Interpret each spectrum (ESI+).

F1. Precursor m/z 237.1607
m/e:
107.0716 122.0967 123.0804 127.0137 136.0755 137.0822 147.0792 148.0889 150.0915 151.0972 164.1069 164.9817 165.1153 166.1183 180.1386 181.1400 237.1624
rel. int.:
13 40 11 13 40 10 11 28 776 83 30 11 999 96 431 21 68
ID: The ion is C13H21N2O2+. Estimated probability 0.99. RT = 132 s.
Annotated peaks: 150.0915: C9H12NO+ loss of C4H9NO | 165.1153: C10H15NO+• | 180.1386: C11H18NO+ loss of C2H3NO | 237.1624: precursor
Structure candidates for C13H20N2O2 [M+H]+, most likely first: [3-(dimethylamino)-5-propan-2-ylphenyl] N-methylcarbamate, CNC(=O)Oc1cc(C(C)C)cc(N(C)C)c1 (0.06) | CCc1cc(OC(=O)NC)cc(C)c1N(C)C (in silico) (0.04) | [4-(dimethylamino)-2-propan-2-ylphenyl] N-methylcarbamate, CNC(=O)Oc1ccc(N(C)C)cc1C(C)C (0.03) | something else (0.87)

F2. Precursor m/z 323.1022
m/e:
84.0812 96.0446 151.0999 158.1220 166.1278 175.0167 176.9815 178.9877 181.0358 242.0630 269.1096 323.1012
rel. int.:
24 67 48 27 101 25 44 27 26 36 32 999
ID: No confident match or formula. RT = 133 s

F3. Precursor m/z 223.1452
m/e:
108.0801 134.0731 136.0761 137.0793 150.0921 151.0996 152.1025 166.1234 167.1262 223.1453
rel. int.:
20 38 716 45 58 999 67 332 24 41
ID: Neutral formula C12H18N2O2 ([M+H]+); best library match Mexacarbate, SMILES O=C(NC)Oc1cc(C)c(N(C)C)c(C)c1. RT = 134 s.
Annotated peaks: 108.0801: C7H10N+ | 136.0761: C8H10NO+ loss of C4H9NO | 150.0921: C9H12NO+ loss of C3H7NO | 151.0996: C9H13NO+• | 166.1234: C10H16NO+ loss of C2H3NO | 223.1453: precursor

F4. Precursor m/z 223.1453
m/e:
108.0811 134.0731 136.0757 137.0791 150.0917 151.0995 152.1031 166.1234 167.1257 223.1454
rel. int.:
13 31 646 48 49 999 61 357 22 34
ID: [M+H]+, C12H18N2O2, CNC(=O)Oc1cc(C)c(N(C)C)c(C)c1, Mexacarbate [level 2]. RT = 135 s.
Annotated peaks: 108.0811: C7H10N+ | 136.0757: C8H10NO+ loss of C4H9NO | 150.0917: C9H12NO+ loss of C3H7NO | 151.0995: C9H13NO+• | 166.1234: C10H16NO+ loss of C2H3NO | 223.1454: precursor

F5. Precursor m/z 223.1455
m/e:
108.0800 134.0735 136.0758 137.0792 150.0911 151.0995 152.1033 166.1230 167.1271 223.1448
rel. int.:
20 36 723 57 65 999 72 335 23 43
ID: [M+H]+ of Mexacarbate (C12H18N2O2); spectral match. c1c(OC(=O)NC)cc(C)c(N(C)C)c1C. RT = 136 s.
Annotated peaks: 136.0758: C8H10NO+ loss of C4H9NO | 150.0911: C9H12NO+ loss of C3H7NO | 151.0995: C9H13NO+• | 166.1230: C10H16NO+ loss of C2H3NO | 223.1448: precursor

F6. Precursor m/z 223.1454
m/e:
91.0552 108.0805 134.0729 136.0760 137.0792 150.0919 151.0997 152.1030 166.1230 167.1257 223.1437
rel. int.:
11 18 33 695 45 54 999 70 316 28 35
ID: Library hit: Mexacarbate; C12H18N2O2; [M+H]+; CNC(=O)Oc1cc(C)c(N(C)C)c(C)c1. RT = 137 s.
Annotated peaks: 108.0805: C7H10N+ | 136.0760: C8H10NO+ loss of C4H9NO | 150.0919: C9H12NO+ loss of C3H7NO | 151.0997: C9H13NO+• | 166.1230: C10H16NO+ loss of C2H3NO | 223.1437: precursor

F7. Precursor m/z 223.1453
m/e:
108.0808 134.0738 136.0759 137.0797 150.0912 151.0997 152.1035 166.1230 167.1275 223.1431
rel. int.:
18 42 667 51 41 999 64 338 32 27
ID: Mexacarbate, C12H18N2O2, [M+H]+, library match (level 2). SMILES CNC(=O)Oc1cc(C)c(N(C)C)c(C)c1. RT = 138 s.
Annotated peaks: 108.0808: C7H10N+ | 136.0759: C8H10NO+ loss of C4H9NO | 150.0912: C9H12NO+ loss of C3H7NO | 151.0997: C9H13NO+• | 166.1230: C10H16NO+ loss of C2H3NO | 223.1431: precursor

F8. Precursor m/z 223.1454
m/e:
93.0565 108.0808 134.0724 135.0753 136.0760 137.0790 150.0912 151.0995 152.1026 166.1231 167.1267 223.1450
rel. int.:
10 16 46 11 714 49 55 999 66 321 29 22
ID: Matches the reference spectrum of Mexacarbate. Formula C12H18N2O2, ion [M+H]+, structure CNC(=O)Oc1cc(C)c(N(C)C)c(C)c1. RT = 139 s.
Annotated peaks: 108.0808: C7H10N+ | 136.0760: C8H10NO+ loss of C4H9NO | 150.0912: C9H12NO+ loss of C3H7NO | 151.0995: C9H13NO+• | 166.1231: C10H16NO+ loss of C2H3NO | 223.1450: precursor

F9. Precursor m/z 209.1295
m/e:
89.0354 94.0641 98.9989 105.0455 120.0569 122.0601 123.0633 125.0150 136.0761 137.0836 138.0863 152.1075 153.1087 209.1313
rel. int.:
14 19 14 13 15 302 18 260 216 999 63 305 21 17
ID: [M+H]+ of Aminocarb (C11H16N2O2); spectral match. CN=C(O)Oc1ccc(N(C)C)c(C)c1. RT = 142 s.
Annotated peaks: 122.0601: C7H8NO+ loss of C4H9NO | 136.0761: C8H10NO+ loss of C3H7NO | 137.0836: C8H11NO+• | 152.1075: C9H14NO+ loss of C2H3NO | 209.1313: precursor

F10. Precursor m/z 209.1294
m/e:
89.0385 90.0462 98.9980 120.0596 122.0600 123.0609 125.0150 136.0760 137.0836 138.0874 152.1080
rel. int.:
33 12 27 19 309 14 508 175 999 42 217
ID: [M+H]+ of Aminocarb (C11H16N2O2); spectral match. CN=C(O)Oc1ccc(N(C)C)c(C)c1. RT = 143 s.
Annotated peaks: 122.0600: C7H8NO+ loss of C4H9NO | 136.0760: C8H10NO+ loss of C3H7NO | 137.0836: C8H11NO+• | 152.1080: C9H14NO+ loss of C2H3NO

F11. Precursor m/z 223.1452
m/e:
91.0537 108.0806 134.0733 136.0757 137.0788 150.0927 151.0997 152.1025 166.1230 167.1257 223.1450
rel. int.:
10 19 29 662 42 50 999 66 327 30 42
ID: Level 2: Mexacarbate | C12H18N2O2 | [M+H]+ | CNC(=O)Oc1cc(C)c(N(C)C)c(C)c1. RT = 146 s.
Annotated peaks: 108.0806: C7H10N+ | 136.0757: C8H10NO+ loss of C4H9NO | 150.0927: C9H12NO+ loss of C3H7NO | 151.0997: C9H13NO+• | 166.1230: C10H16NO+ loss of C2H3NO | 223.1450: precursor

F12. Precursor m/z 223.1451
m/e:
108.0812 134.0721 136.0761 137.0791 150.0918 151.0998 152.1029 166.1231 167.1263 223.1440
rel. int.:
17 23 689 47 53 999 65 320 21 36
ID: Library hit: Mexacarbate; C12H18N2O2; [M+H]+; CNC(=O)Oc1cc(C)c(N(C)C)c(C)c1. RT = 151 s.
Annotated peaks: 108.0812: C7H10N+ | 136.0761: C8H10NO+ loss of C4H9NO | 150.0918: C9H12NO+ loss of C3H7NO | 151.0998: C9H13NO+• | 166.1231: C10H16NO+ loss of C2H3NO | 223.1440: precursor

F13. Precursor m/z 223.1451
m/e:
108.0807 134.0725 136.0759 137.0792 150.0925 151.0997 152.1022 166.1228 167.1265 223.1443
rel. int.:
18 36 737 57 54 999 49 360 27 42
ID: [M+H]+ of Mexacarbate (C12H18N2O2); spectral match. CNC(=O)Oc1cc(C)c(N(C)C)c(C)c1. RT = 153 s.
Annotated peaks: 108.0807: C7H10N+ | 136.0759: C8H10NO+ loss of C4H9NO | 150.0925: C9H12NO+ loss of C3H7NO | 151.0997: C9H13NO+• | 166.1228: C10H16NO+ loss of C2H3NO | 223.1443: precursor

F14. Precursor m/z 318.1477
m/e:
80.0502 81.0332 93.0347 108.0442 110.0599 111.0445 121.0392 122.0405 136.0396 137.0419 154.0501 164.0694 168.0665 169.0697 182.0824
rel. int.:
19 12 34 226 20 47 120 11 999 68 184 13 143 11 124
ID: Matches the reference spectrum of Desmedipham. Formula C16H16N2O4, ion [M+NH4]+, structure O(C(=O)Nc1ccccc1)c1cccc(NC(=O)OCC)c1. RT = 155 s.
Annotated peaks: 108.0442: C6H6NO+ | 110.0599: C6H8NO+ | 111.0445: C6H7O2+ | 121.0392: C6H5N2O+ | 136.0396: C7H6NO2+ | 154.0501: C7H8NO3+ | 168.0665: C8H10NO3+ | 182.0824: C9H12NO3+

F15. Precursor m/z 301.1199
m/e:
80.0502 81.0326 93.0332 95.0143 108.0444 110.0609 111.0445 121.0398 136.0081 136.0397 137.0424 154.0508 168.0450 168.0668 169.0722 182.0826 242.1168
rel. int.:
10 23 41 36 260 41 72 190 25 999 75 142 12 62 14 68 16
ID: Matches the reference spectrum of Desmedipham. Formula C16H16N2O4, ion [M+H]+, structure CCOC(=O)Nc1cccc(OC(=O)Nc2ccccc2)c1. RT = 155 s.
Annotated peaks: 80.0502: C5H6N+ | 93.0332: C6H5O+ | 108.0444: C6H6NO+ | 110.0609: C6H8NO+ | 111.0445: C6H7O2+ | 121.0398: C6H5N2O+ | 136.0397: C7H6NO2+ | 154.0508: C7H8NO3+ | 168.0668: C8H10NO3+ | 182.0826: C9H12NO3+

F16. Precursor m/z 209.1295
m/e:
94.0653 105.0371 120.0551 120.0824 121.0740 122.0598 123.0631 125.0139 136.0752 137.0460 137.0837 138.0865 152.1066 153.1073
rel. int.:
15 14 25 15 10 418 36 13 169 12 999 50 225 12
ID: Neutral formula C11H16N2O2 ([M+H]+); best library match Aminocarb, SMILES CN=C(O)Oc1ccc(N(C)C)c(C)c1. RT = 156 s.
Annotated peaks: 94.0653: C6H8N+ | 122.0598: C7H8NO+ loss of C4H9NO | 136.0752: C8H10NO+ loss of C3H7NO | 137.0837: C8H11NO+• | 152.1066: C9H14NO+ loss of C2H3NO

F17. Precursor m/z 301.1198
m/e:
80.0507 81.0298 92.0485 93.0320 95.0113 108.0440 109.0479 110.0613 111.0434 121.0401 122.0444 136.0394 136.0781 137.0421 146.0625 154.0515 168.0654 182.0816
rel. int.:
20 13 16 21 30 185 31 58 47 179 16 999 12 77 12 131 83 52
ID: Neutral formula C16H16N2O4 ([M+H]+); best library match Desmedipham, SMILES c1ccc(NC(=O)OCC)cc1OC(=O)Nc1ccccc1. RT = 157 s.
Annotated peaks: 108.0440: C6H6NO+ | 111.0434: C6H7O2+ | 121.0401: C6H5N2O+ | 136.0394: C7H6NO2+ | 168.0654: C8H10NO3+ | 182.0816: C9H12NO3+

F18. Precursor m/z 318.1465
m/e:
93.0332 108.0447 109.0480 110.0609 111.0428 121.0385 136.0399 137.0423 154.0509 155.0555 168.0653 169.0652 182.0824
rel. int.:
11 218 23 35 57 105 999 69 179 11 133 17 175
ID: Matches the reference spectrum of Desmedipham. Formula C16H16N2O4, ion [M+NH4]+, structure O=C(Nc1ccccc1)Oc1cccc(NC(=O)OCC)c1. RT = 157 s.
Annotated peaks: 93.0332: C6H5O+ | 108.0447: C6H6NO+ | 110.0609: C6H8NO+ | 136.0399: C7H6NO2+ | 154.0509: C7H8NO3+ | 168.0653: C8H10NO3+ | 182.0824: C9H12NO3+

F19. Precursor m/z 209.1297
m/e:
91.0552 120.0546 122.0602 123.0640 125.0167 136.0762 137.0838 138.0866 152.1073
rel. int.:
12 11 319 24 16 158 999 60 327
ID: [M+H]+ of Aminocarb (C11H16N2O2); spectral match. CN=C(O)Oc1ccc(N(C)C)c(C)c1. RT = 158 s.
Annotated peaks: 122.0602: C7H8NO+ loss of C4H9NO | 136.0762: C8H10NO+ loss of C3H7NO | 137.0838: C8H11NO+• | 152.1073: C9H14NO+ loss of C2H3NO

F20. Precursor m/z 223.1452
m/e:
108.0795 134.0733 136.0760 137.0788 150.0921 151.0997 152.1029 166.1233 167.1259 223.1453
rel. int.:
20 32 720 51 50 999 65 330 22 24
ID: Level 2: Mexacarbate | C12H18N2O2 | [M+H]+ | CNC(=O)Oc1cc(C)c(N(C)C)c(C)c1. RT = 166 s.
Annotated peaks: 136.0760: C8H10NO+ loss of C4H9NO | 150.0921: C9H12NO+ loss of C3H7NO | 151.0997: C9H13NO+• | 166.1233: C10H16NO+ loss of C2H3NO | 223.1453: precursor

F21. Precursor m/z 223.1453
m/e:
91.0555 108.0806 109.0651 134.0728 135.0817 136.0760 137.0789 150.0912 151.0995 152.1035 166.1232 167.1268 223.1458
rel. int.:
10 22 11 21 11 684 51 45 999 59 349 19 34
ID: Level 2: Mexacarbate | C12H18N2O2 | [M+H]+ | CNC(=O)Oc1cc(C)c(N(C)C)c(C)c1. RT = 167 s.
Annotated peaks: 108.0806: C7H10N+ | 136.0760: C8H10NO+ loss of C4H9NO | 150.0912: C9H12NO+ loss of C3H7NO | 151.0995: C9H13NO+• | 166.1232: C10H16NO+ loss of C2H3NO | 223.1458: precursor

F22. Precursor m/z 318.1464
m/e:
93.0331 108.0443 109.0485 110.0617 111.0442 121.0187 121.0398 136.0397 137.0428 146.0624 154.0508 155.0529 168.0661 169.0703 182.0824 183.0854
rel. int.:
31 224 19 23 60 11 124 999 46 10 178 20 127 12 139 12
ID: [M+NH4]+, C16H16N2O4, CCOC(=O)Nc1cccc(OC(=O)Nc2ccccc2)c1, Desmedipham [level 2]. RT = 168 s.
Annotated peaks: 93.0331: C6H5O+ | 108.0443: C6H6NO+ | 111.0442: C6H7O2+ | 121.0398: C6H5N2O+ | 136.0397: C7H6NO2+ | 154.0508: C7H8NO3+ | 168.0661: C8H10NO3+ | 182.0824: C9H12NO3+

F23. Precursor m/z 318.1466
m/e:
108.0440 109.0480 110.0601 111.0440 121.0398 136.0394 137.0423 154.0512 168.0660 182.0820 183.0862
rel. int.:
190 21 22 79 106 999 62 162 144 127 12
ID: Neutral formula C16H16N2O4 ([M+NH4]+); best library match Desmedipham, SMILES CCOC(=O)Nc1cccc(OC(=O)Nc2ccccc2)c1. RT = 169 s.
Annotated peaks: 108.0440: C6H6NO+ | 110.0601: C6H8NO+ | 111.0440: C6H7O2+ | 121.0398: C6H5N2O+ | 136.0394: C7H6NO2+ | 154.0512: C7H8NO3+ | 168.0660: C8H10NO3+ | 182.0820: C9H12NO3+

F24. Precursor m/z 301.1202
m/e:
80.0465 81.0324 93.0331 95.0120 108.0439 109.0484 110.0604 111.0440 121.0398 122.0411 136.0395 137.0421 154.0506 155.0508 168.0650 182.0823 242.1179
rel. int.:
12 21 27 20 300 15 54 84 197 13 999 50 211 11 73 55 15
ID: [M+H]+ of Desmedipham (C16H16N2O4); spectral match. CCOC(=O)Nc1cccc(OC(=O)Nc2ccccc2)c1. RT = 169 s.
Annotated peaks: 93.0331: C6H5O+ | 108.0439: C6H6NO+ | 110.0604: C6H8NO+ | 111.0440: C6H7O2+ | 121.0398: C6H5N2O+ | 136.0395: C7H6NO2+ | 154.0506: C7H8NO3+ | 168.0650: C8H10NO3+ | 182.0823: C9H12NO3+

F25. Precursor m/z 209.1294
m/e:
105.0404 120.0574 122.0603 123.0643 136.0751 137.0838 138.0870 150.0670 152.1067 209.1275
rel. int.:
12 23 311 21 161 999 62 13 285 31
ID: [M+H]+, C11H16N2O2, CN=C(O)Oc1ccc(N(C)C)c(C)c1, Aminocarb [level 2]. RT = 172 s.
Annotated peaks: 122.0603: C7H8NO+ loss of C4H9NO | 136.0751: C8H10NO+ loss of C3H7NO | 137.0838: C8H11NO+• | 152.1067: C9H14NO+ loss of C2H3NO | 209.1275: precursor

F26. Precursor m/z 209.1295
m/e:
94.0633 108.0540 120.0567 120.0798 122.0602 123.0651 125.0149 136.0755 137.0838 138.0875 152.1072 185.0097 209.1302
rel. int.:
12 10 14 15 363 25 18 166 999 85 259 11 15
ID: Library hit: Aminocarb; C11H16N2O2; [M+H]+; CN=C(O)Oc1ccc(N(C)C)c(C)c1. RT = 173 s.
Annotated peaks: 122.0602: C7H8NO+ loss of C4H9NO | 136.0755: C8H10NO+ loss of C3H7NO | 137.0838: C8H11NO+• | 152.1072: C9H14NO+ loss of C2H3NO | 209.1302: precursor

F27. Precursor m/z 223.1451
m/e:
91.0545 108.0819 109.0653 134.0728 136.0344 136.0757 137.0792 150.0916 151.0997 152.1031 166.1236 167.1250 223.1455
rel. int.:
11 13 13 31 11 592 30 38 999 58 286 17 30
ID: [M+H]+, C12H18N2O2, CNC(=O)Oc1cc(C)c(N(C)C)c(C)c1, Mexacarbate [level 2]. RT = 180 s.
Annotated peaks: 108.0819: C7H10N+ | 136.0757: C8H10NO+ loss of C4H9NO | 150.0916: C9H12NO+ loss of C3H7NO | 151.0997: C9H13NO+• | 166.1236: C10H16NO+ loss of C2H3NO | 223.1455: precursor

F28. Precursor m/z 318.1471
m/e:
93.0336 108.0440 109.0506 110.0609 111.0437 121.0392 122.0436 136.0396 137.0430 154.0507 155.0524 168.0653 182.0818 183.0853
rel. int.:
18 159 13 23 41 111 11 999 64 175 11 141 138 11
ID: Putatively Desmedipham (C16H16N2O4, [M+NH4]+): CCOC(=O)Nc1cccc(OC(=O)Nc2ccccc2)c1. RT = 182 s.
Annotated peaks: 93.0336: C6H5O+ | 108.0440: C6H6NO+ | 109.0506: C3H9O4+ | 110.0609: C6H8NO+ | 111.0437: C6H7O2+ | 121.0392: C6H5N2O+ | 136.0396: C7H6NO2+ | 154.0507: C7H8NO3+ | 168.0653: C8H10NO3+ | 182.0818: C9H12NO3+

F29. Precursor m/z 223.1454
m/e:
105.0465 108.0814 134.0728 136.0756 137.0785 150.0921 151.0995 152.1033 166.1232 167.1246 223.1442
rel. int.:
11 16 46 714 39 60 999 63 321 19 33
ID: C12H18N2O2, seen as [M+H]+. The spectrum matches Mexacarbate, CNC(=O)Oc1cc(C)c(N(C)C)c(C)c1 (MSI level 2). RT = 182 s.
Annotated peaks: 108.0814: C7H10N+ | 136.0756: C8H10NO+ loss of C4H9NO | 150.0921: C9H12NO+ loss of C3H7NO | 151.0995: C9H13NO+• | 166.1232: C10H16NO+ loss of C2H3NO | 223.1442: precursor

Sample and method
MS platform: maXis
Sample metadata: material: pesticide standard mix 9; run type: standard; method: LC-MS/MS, qTOF maXis II HD
Title: Pesticide standards on the qTOF Maxis II HD in positive and negative ionisation mode. Collected for the EU project 3D-Plant2Cells
Tags: Standards, Pesticides
